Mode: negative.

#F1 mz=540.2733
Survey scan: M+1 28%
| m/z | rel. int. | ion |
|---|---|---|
| 59.0139 | 85 | C2H3O2- |
| 60.0322 | 30 |  |
| 69.0346 | 120 | C4H5O- |
| 70.0415 | 28 |  |
| 71.0503 | 59 | C4H7O- |
| 78.9592 | 999 | O3P- |
| 107.0870 | 45 | C8H11- |
| 121.1027 | 62 | C9H13- |
| 123.0819 | 46 | C8H11O- |
| 133.1028 | 68 | C10H13- |
| 135.1185 | 82 | C10H15- |
| 140.0124 | 324 | C2H7NO4P- |
| 152.9964 | 98 | C3H6O5P- |
| 158.0717 | 27 |  |
| 175.1498 | 42 | C13H19- |
| 179.1082 | 43 | C11H15O2- |
| 189.1646 | 28 |  |
| 193.1239 | 42 | C12H17O2- |
| 196.0384 | 453 | C5H11NO5P- |
| 202.9852 | 28 |  |
| 207.1033 | 29 |  |
| 208.9755 | 33 |  |
| 214.0491 | 210 | C5H13NO6P- |
| 227.1810 | 39 |  |
| 241.1968 | 128 | C18H25- |
| 245.1918 | 36 |  |
| 255.2126 | 32 |  |
| 281.2281 | 367 |  |
| 285.1870 | 107 | C19H25O2- |
| 299.2387 | 152 | C21H31O- |
| 303.8032 | 46 |  |
| 325.2180 | 255 |  |
| 343.2288 | 937 |  |
| 374.7410 | 35 |  |
| 516.8574 | 28 |  |
| 540.2738 | 909 | C27H43NO8P- (precursor) |
ID: Composition C27H43NO8P-; not identified further. Likely class: Glycerophospholipids. Estimated probability 0.96. RT 527 s. Collision energy 40.

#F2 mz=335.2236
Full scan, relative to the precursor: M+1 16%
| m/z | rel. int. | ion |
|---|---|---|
| 57.0345 | 90 | C3H5O- |
| 59.0140 | 726 | C2H3O2- |
| 69.0348 | 204 | C4H5O- |
| 71.0141 | 190 | C3H3O2- |
| 78.9150 | 68 |  |
| 83.0505 | 275 | C5H7O- |
| 92.0824 | 65 |  |
| 95.0505 | 134 | C6H7O- |
| 97.0663 | 60 | C6H9O- |
| 109.0662 | 134 | C7H9O- |
| 111.0456 | 68 | C6H7O2- |
| 111.0819 | 165 | C7H11O- |
| 114.9239 | 66 |  |
| 121.0664 | 238 | C8H9O- |
| 127.0769 | 95 | C7H11O2- |
| 129.0562 | 84 | C6H9O3- |
| 130.0803 | 72 |  |
| 138.0463 | 63 |  |
| 141.0562 | 203 | C7H9O3- |
| 155.0719 | 999 | C8H11O3- |
| 163.1496 | 79 | C12H19- |
| 183.0669 | 103 | C9H11O4- |
| 203.1812 | 91 | C15H23- |
| 224.7506 | 73 |  |
| 255.2112 | 110 | C19H27- (loss of CH4O4) |
| 273.2236 | 85 | C19H29O- (loss of CH2O3) |
| 317.2132 | 288 | C20H29O3- (loss of H2O) |
| 335.2238 | 476 | C20H31O4- (precursor) |
ID: Composition C20H31O4-; not identified further. Likely class: Fatty Acyls. Estimated probability 1.00. RT 529 s. Collision energy 40.

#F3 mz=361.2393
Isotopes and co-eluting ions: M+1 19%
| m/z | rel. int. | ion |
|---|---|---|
| 59.0139 | 147 | C2H3O2- |
| 69.0346 | 143 | C4H5O- |
| 94.9809 | 143 |  |
| 106.9781 | 155 |  |
| 113.0974 | 269 | C7H13O- |
| 139.0168 | 148 |  |
| 139.1138 | 193 | C9H15O- |
| 152.9278 | 135 |  |
| 163.8830 | 125 |  |
| 170.8854 | 131 |  |
| 181.1246 | 197 | C11H17O2- |
| 199.1491 | 143 | C15H19- |
| 208.9740 | 193 |  |
| 220.1474 | 350 |  |
| 221.1549 | 866 | C14H21O2- |
| 223.1344 | 180 | C13H19O3- |
| 236.1056 | 782 |  |
| 293.1765 | 308 | C17H25O4- (loss of C5H8) |
| 293.2128 | 545 | C18H29O3- (loss of C4H4O) |
| 303.8001 | 280 |  |
| 315.1950 | 999 | C20H27O3- (loss of C2H6O) |
| 343.2287 | 299 | C22H31O3- (loss of H2O) |
| 361.2399 | 390 | C22H33O4- (precursor) |
ID: Best ion formula, uncertain: C22H33O4-. Estimated probability 0.88. RT 529 s. Collision energy 40.

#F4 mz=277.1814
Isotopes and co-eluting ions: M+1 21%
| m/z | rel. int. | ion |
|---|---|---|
| 54.0561 | 9 |  |
| 70.0489 | 9 |  |
| 98.9211 | 8 |  |
| 121.0294 | 10 |  |
| 127.0856 | 9 |  |
| 147.0820 | 169 | C10H11O- |
| 161.0978 | 50 | C11H13O- |
| 191.0718 | 113 | C11H11O3- (loss of C6H14) |
| 196.8736 | 9 |  |
| 197.9521 | 13 |  |
| 224.0702 | 17 |  |
| 233.1916 | 387 | C16H25O- (loss of CO2) |
| 272.8652 | 11 |  |
| 277.1815 | 999 | C17H25O3- (precursor) |
ID: Likely formula C17H26O3 ([M-H]-, ion C17H25O3-). Likely class: Benzene and substituted derivatives. Estimated probability 0.99. RT 531 s. Collision energy 40.

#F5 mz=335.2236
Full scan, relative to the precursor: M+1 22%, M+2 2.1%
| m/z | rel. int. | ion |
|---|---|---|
| 59.0139 | 890 | C2H3O2- |
| 71.0142 | 254 | C3H3O2- |
| 83.0506 | 244 | C5H7O- |
| 90.9893 | 188 |  |
| 95.0505 | 265 | C6H7O- |
| 97.0661 | 526 | C6H9O- |
| 111.0818 | 532 | C7H11O- |
| 141.0562 | 785 | C7H9O3- |
| 143.8914 | 207 |  |
| 155.0722 | 999 | C8H11O3- |
| 163.1496 | 420 | C12H19- |
| 171.0667 | 259 | C8H11O4- |
| 176.1259 | 188 |  |
| 177.1650 | 227 | C13H21- |
| 208.9786 | 316 |  |
| 209.1566 | 250 | C13H21O2- |
| 255.2123 | 281 | C19H27- (loss of CH4O4) |
| 267.1972 | 242 | C16H27O3- (loss of C4H4O) |
| 273.2229 | 276 | C19H29O- (loss of CH2O3) |
| 303.7926 | 420 |  |
| 317.2130 | 636 | C20H29O3- (loss of H2O) |
| 335.2238 | 853 | C20H31O4- (precursor) |
ID: Composition C20H31O4-; not identified further. Likely class: Fatty Acyls. Estimated probability 1.00. RT 532 s. Collision energy 40.

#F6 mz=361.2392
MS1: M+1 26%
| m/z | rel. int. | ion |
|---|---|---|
| 57.0346 | 140 | C3H5O- |
| 65.0594 | 138 |  |
| 71.0142 | 165 | C3H3O2- |
| 73.0295 | 157 | C3H5O2- |
| 92.0582 | 142 |  |
| 95.1013 | 142 |  |
| 100.1098 | 128 |  |
| 109.0661 | 258 | C7H9O- |
| 113.0612 | 326 | C6H9O2- |
| 118.0812 | 138 |  |
| 143.0721 | 178 | C7H11O3- |
| 169.0874 | 288 | C9H13O3- |
| 213.2188 | 168 |  |
| 220.1477 | 465 |  |
| 221.1550 | 999 | C14H21O2- |
| 236.1061 | 640 |  |
| 293.1760 | 257 | C17H25O4- (loss of C5H8) |
| 293.2124 | 708 | C18H29O3- (loss of C4H4O) |
| 303.7964 | 219 |  |
| 315.1956 | 581 | C20H27O3- (loss of C2H6O) |
| 343.2283 | 347 | C22H31O3- (loss of H2O) |
| 358.4251 | 145 |  |
| 361.2400 | 545 | C22H33O4- (precursor) |
ID: Likely formula C22H34O4 ([M-H]-, ion C22H33O4-). Estimated probability 0.78. RT 532 s. Collision energy 40.
Ranked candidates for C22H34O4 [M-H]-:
  CCCCCC(O)C=CC1=C(CC=CCCCC(=O)OCC)C(=O)CC1 0.05
  something else 0.95

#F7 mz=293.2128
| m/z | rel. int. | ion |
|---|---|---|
| 57.0346 | 18 |  |
| 59.0139 | 15 |  |
| 71.0140 | 49 | C3H3O2- |
| 113.0976 | 135 | C7H13O- |
| 125.0976 | 8 |  |
| 127.0771 | 12 |  |
| 139.1133 | 13 |  |
| 149.0976 | 11 |  |
| 167.1084 | 20 |  |
| 177.0928 | 38 | C11H13O2- |
| 177.1290 | 9 |  |
| 179.1086 | 14 |  |
| 185.1187 | 22 |  |
| 192.1163 | 54 |  |
| 195.1400 | 27 |  |
| 205.1238 | 39 | C13H17O2- (loss of C5H12O) |
| 218.0955 | 14 |  |
| 220.1474 | 371 |  |
| 221.1552 | 804 | C14H21O2- (loss of C4H8O) |
| 222.1589 | 14 |  |
| 236.1060 | 624 |  |
| 237.1108 | 9 |  |
| 249.2228 | 18 |  |
| 275.2019 | 13 |  |
| 293.2129 | 999 | C18H29O3- (precursor) |
ID: Likely formula C18H30O3 ([M-H]-, ion C18H29O3-). Likely class: Fatty Acyls. Estimated probability 0.97. RT 533 s. Collision energy 40.

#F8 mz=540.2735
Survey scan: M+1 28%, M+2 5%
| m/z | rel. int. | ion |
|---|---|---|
| 59.0139 | 82 | C2H3O2- |
| 60.0321 | 40 |  |
| 61.9884 | 35 |  |
| 78.9592 | 728 | O3P- |
| 102.0119 | 38 |  |
| 104.9749 | 36 |  |
| 107.0872 | 71 | C8H11- |
| 111.1514 | 40 |  |
| 112.0277 | 38 |  |
| 121.0665 | 50 | C8H9O- |
| 121.1029 | 89 | C9H13- |
| 122.0015 | 44 | C2H5NO3P- |
| 140.0123 | 271 | C2H7NO4P- |
| 153.0924 | 71 | C9H13O2- |
| 161.1343 | 103 | C12H17- |
| 163.0770 | 39 | C10H11O2- |
| 193.1241 | 140 | C12H17O2- |
| 196.0386 | 420 | C5H11NO5P- |
| 205.1241 | 122 | C13H17O2- |
| 206.1642 | 43 |  |
| 214.0492 | 218 | C5H13NO6P- |
| 232.1596 | 45 |  |
| 281.2278 | 258 |  |
| 299.2388 | 65 | C21H31O- |
| 325.2186 | 145 |  |
| 343.2287 | 968 |  |
| 373.1972 | 42 |  |
| 470.1055 | 38 |  |
| 540.2742 | 999 | C27H43NO8P- (precursor) |
ID: Composition C27H43NO8P-; not identified further. Likely class: Glycerophospholipids. Estimated probability 0.96. RT 534 s. Collision energy 40.

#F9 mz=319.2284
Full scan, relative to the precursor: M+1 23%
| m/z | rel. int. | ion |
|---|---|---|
| 52.9085 | 18 |  |
| 57.0345 | 23 | C3H5O- |
| 59.0139 | 155 | C2H3O2- |
| 69.0346 | 37 | C4H5O- |
| 83.0503 | 23 | C5H7O- |
| 117.0714 | 23 | C9H9- |
| 137.0976 | 64 | C9H13O- |
| 142.9382 | 17 |  |
| 153.0925 | 138 | C9H13O2- |
| 163.0771 | 35 | C10H11O2- |
| 165.1284 | 22 | C11H17O- |
| 181.0877 | 204 | C10H13O3- |
| 181.1602 | 52 | C12H21O- |
| 196.8280 | 18 |  |
| 197.1187 | 19 | C11H17O3- |
| 203.1810 | 66 | C15H23- |
| 207.1395 | 83 | C13H19O2- |
| 208.9758 | 24 |  |
| 229.1968 | 31 | C17H25- (loss of C3H6O3) |
| 257.2278 | 317 | C19H29- (loss of CH2O3) |
| 275.2016 | 27 | C18H27O2- (loss of C2H4O) |
| 275.2383 | 123 | C19H31O- (loss of CO2) |
| 301.2181 | 309 | C20H29O2- (loss of H2O) |
| 303.8009 | 37 |  |
| 319.2287 | 999 | C20H31O3- (precursor) |
ID: Composition C20H31O3-; not identified further. Likely class: Fatty Acyls. Estimated probability 1.00. RT 538 s. Collision energy 40.

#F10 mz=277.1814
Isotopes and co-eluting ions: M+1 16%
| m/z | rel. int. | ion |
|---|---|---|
| 98.8679 | 7 |  |
| 147.0820 | 155 | C10H11O- |
| 161.0976 | 18 |  |
| 175.1132 | 10 |  |
| 180.8445 | 7 |  |
| 191.0715 | 41 | C11H11O3- (loss of C6H14) |
| 192.0800 | 8 |  |
| 224.0691 | 9 |  |
| 233.1916 | 464 | C16H25O- (loss of CO2) |
| 235.0175 | 7 |  |
| 242.9773 | 8 |  |
| 277.1815 | 999 | C17H25O3- (precursor) |
ID: Likely formula C17H26O3 ([M-H]-, ion C17H25O3-). Likely class: Benzene and substituted derivatives. Estimated probability 1.00. RT 539 s. Collision energy 40.

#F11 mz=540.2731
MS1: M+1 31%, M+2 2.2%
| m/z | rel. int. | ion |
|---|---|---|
| 59.0139 | 119 | C2H3O2- |
| 78.9592 | 999 | O3P- |
| 81.0346 | 69 | C5H5O- |
| 83.0505 | 633 | C5H7O- |
| 95.0506 | 78 | C6H7O- |
| 109.0665 | 57 | C7H9O- |
| 119.0869 | 58 | C9H11- |
| 121.1027 | 164 | C9H13- |
| 122.0024 | 66 | C2H5NO3P- |
| 127.0405 | 240 | C6H7O3- |
| 133.1030 | 69 | C10H13- |
| 135.1182 | 57 | C10H15- |
| 140.0125 | 326 | C2H7NO4P- |
| 149.0978 | 86 | C10H13O- |
| 149.1341 | 64 | C11H17- |
| 152.9964 | 107 | C3H6O5P- |
| 165.0929 | 106 | C10H13O2- |
| 196.0387 | 351 | C5H11NO5P- |
| 199.7604 | 51 |  |
| 207.8367 | 48 |  |
| 214.0495 | 332 | C5H13NO6P- |
| 281.2279 | 306 |  |
| 299.2389 | 102 | C21H31O- |
| 303.8034 | 59 |  |
| 343.2284 | 892 |  |
| 486.4707 | 57 |  |
| 540.2734 | 716 | C27H43NO8P- (precursor) |
ID: Composition C27H43NO8P-; not identified further. Likely class: Glycerophospholipids. Estimated probability 0.96. RT 539 s. Collision energy 40.

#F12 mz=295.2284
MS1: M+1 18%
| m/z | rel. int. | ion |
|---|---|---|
| 59.0139 | 7 |  |
| 99.0819 | 6 |  |
| 113.0975 | 12 | C7H13O- |
| 125.0976 | 5 |  |
| 158.9792 | 7 |  |
| 171.1032 | 151 | C9H15O3- |
| 181.1232 | 5 |  |
| 195.1396 | 49 | C12H19O2- |
| 223.1611 | 8 |  |
| 238.1117 | 10 |  |
| 277.2178 | 279 | C18H29O2- (loss of H2O) |
| 295.2286 | 999 | C18H31O3- (precursor) |
ID: Composition C18H31O3-; not identified further. Likely class: Fatty Acyls. Possibly formed in the source. Estimated probability 1.00. RT 540 s. Collision energy 40.

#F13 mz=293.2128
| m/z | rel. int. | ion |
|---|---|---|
| 71.0140 | 64 | C3H3O2- |
| 113.0975 | 28 |  |
| 125.0976 | 21 |  |
| 149.0979 | 16 |  |
| 177.0928 | 33 |  |
| 185.1187 | 60 | C10H17O3- |
| 192.1161 | 53 |  |
| 197.1189 | 13 |  |
| 205.1240 | 49 | C13H17O2- (loss of C5H12O) |
| 218.0951 | 9 |  |
| 220.1474 | 397 |  |
| 221.1553 | 862 | C14H21O2- (loss of C4H8O) |
| 222.1589 | 18 |  |
| 236.1060 | 702 |  |
| 237.1094 | 12 |  |
| 293.2129 | 999 | C18H29O3- (precursor) |
ID: Likely formula C18H30O3 ([M-H]-, ion C18H29O3-). Estimated probability 0.95. RT 540 s. Collision energy 40.

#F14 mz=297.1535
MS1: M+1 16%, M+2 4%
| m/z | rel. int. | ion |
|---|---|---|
| 72.0652 | 6 |  |
| 79.9574 | 7 |  |
| 125.9831 | 5 |  |
| 135.1684 | 5 |  |
| 183.0126 | 284 | C8H7O3S- |
| 184.0205 | 88 |  |
| 197.0277 | 11 |  |
| 208.8464 | 6 |  |
| 208.9750 | 7 |  |
| 216.0105 | 20 |  |
| 297.1537 | 999 | C16H25O3S- (precursor) |
ID: Likely formula C16H26O3S ([M-H]-, ion C16H25O3S-). Likely class: Benzene and substituted derivatives. Estimated probability 0.98. RT 540 s. Collision energy 40.
Ranked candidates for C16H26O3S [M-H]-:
  4-decan-3-ylbenzenesulfonic acid, CCCCCCCC(CC)c1ccc(S(=O)(=O)O)cc1 0.19
  4-decan-2-ylbenzenesulfonic acid, CCCCCCCCC(C)c1ccc(S(=O)(=O)O)cc1 0.07
  4-decylbenzenesulfonic acid, CCCCCCCCCCc1ccc(S(=O)(=O)O)cc1 0.05
  4-decan-5-ylbenzenesulfonic acid, CCCCCC(CCCC)c1ccc(S(=O)(=O)O)cc1 0.04
  C10-LAS, CCCCCCC(CCC)c1ccc(S(=O)(=O)O)cc1 0.04
  something else 0.61

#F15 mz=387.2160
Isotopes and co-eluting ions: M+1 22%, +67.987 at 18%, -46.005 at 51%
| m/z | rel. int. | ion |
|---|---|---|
| 51.9326 | 45 |  |
| 55.0858 | 43 |  |
| 56.0439 | 50 |  |
| 59.0138 | 176 | C2H3O2- |
| 90.9492 | 48 |  |
| 99.0998 | 47 |  |
| 113.0975 | 75 | C7H13O- |
| 121.0662 | 55 | C8H9O- |
| 141.8960 | 51 |  |
| 153.1288 | 63 | C10H17O- |
| 160.9236 | 51 |  |
| 162.1401 | 50 |  |
| 171.9155 | 46 |  |
| 175.1499 | 164 | C13H19- |
| 208.9806 | 75 |  |
| 219.1396 | 228 | C14H19O2- |
| 257.2276 | 189 |  |
| 300.9485 | 49 |  |
| 301.2181 | 340 |  |
| 303.8015 | 115 |  |
| 319.2287 | 999 |  |
| 330.8645 | 59 |  |
| 341.2107 | 535 | C20H30NaO3- (loss of CH2O2) |
| 387.2156 | 192 | C21H32NaO5- (precursor) |
ID: Composition C21H32NaO5-; not identified further. Likely class: Fatty Acyls. This ion alone may not settle the call. Estimated probability 0.93. RT 541 s. Collision energy 40.

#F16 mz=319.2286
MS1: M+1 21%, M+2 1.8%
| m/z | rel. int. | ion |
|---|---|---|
| 57.0345 | 25 | C3H5O- |
| 59.0139 | 207 | C2H3O2- |
| 69.0347 | 15 |  |
| 70.0169 | 11 |  |
| 71.0503 | 13 |  |
| 83.0502 | 14 |  |
| 93.0709 | 11 |  |
| 99.0818 | 47 | C6H11O- |
| 105.0715 | 11 |  |
| 107.0870 | 34 | C8H11- |
| 113.0975 | 149 | C7H13O- |
| 121.1027 | 113 | C9H13- |
| 124.0586 | 13 |  |
| 127.0770 | 11 |  |
| 139.1132 | 23 |  |
| 147.1182 | 10 |  |
| 149.1340 | 16 |  |
| 155.0020 | 11 |  |
| 163.0769 | 19 |  |
| 175.1497 | 310 | C13H19- |
| 181.0875 | 14 |  |
| 189.1661 | 16 |  |
| 203.1439 | 13 |  |
| 203.1812 | 71 | C15H23- |
| 215.1802 | 11 |  |
| 219.1395 | 521 | C14H19O2- |
| 257.2278 | 349 | C19H29- (loss of CH2O3) |
| 271.2061 | 15 |  |
| 275.2392 | 48 | C19H31O- (loss of CO2) |
| 301.2179 | 590 | C20H29O2- (loss of H2O) |
| 303.7919 | 13 |  |
| 303.8068 | 12 |  |
| 319.2287 | 999 | C20H31O3- (precursor) |
ID: Composition C20H31O3-; not identified further. Likely class: Fatty Acyls. Estimated probability 1.00. Possibly an in-source product of F15. RT 541 s. Collision energy 40.

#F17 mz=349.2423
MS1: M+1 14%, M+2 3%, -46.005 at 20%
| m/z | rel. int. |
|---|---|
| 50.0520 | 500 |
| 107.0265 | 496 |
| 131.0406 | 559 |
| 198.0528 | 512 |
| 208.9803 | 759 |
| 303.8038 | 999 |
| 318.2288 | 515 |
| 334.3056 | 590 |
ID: Unknown. RT 542 s. Collision energy 40.

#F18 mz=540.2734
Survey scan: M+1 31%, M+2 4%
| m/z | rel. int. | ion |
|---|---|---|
| 59.0139 | 56 | C2H3O2- |
| 72.8809 | 44 |  |
| 78.9592 | 999 | O3P- |
| 81.0347 | 92 | C5H5O- |
| 83.0504 | 825 | C5H7O- |
| 104.9300 | 50 |  |
| 109.0662 | 254 | C7H9O- |
| 113.0612 | 60 | C6H9O2- |
| 116.9753 | 44 | C3H2O3P- |
| 121.1027 | 87 | C9H13- |
| 122.0010 | 53 | C2H5NO3P- |
| 127.0405 | 272 | C6H7O3- |
| 133.1027 | 103 | C10H13- |
| 134.9852 | 49 | C3H4O4P- |
| 135.1187 | 130 | C10H15- |
| 140.0122 | 418 | C2H7NO4P- |
| 141.0563 | 115 | C7H9O3- |
| 152.9966 | 119 | C3H6O5P- |
| 164.7948 | 44 |  |
| 173.1344 | 48 | C13H17- |
| 173.8856 | 45 |  |
| 189.1656 | 151 | C14H21- |
| 196.0384 | 591 | C5H11NO5P- |
| 214.0493 | 282 | C5H13NO6P- |
| 215.1813 | 111 | C16H23- |
| 217.0651 | 45 |  |
| 281.2277 | 387 |  |
| 299.2394 | 66 | C21H31O- |
| 303.7895 | 60 |  |
| 303.8065 | 46 |  |
| 324.9850 | 46 |  |
| 325.2172 | 78 |  |
| 343.2287 | 902 |  |
| 352.2287 | 44 |  |
| 519.4087 | 43 |  |
| 540.2742 | 755 | C27H43NO8P- (precursor) |
ID: Composition C27H43NO8P-; not identified further. Likely class: Glycerophospholipids. Estimated probability 0.96. RT 543 s. Collision energy 40.

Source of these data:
Organism: Homo sapiens
Instrument: Thermo Q Exactive HF-X Orbitrap
Treatment: beta-glucan plus physiologic carbon sources
Method: reversed phase C18, negative mode
Material: monocytes (cultured cells)
Sample metadata: sample source: Cultured cells; chromatography: Reversed phase; ACQUITY UPLC BEH C18 (100 x 2.1mm,1.7um)
Dataset: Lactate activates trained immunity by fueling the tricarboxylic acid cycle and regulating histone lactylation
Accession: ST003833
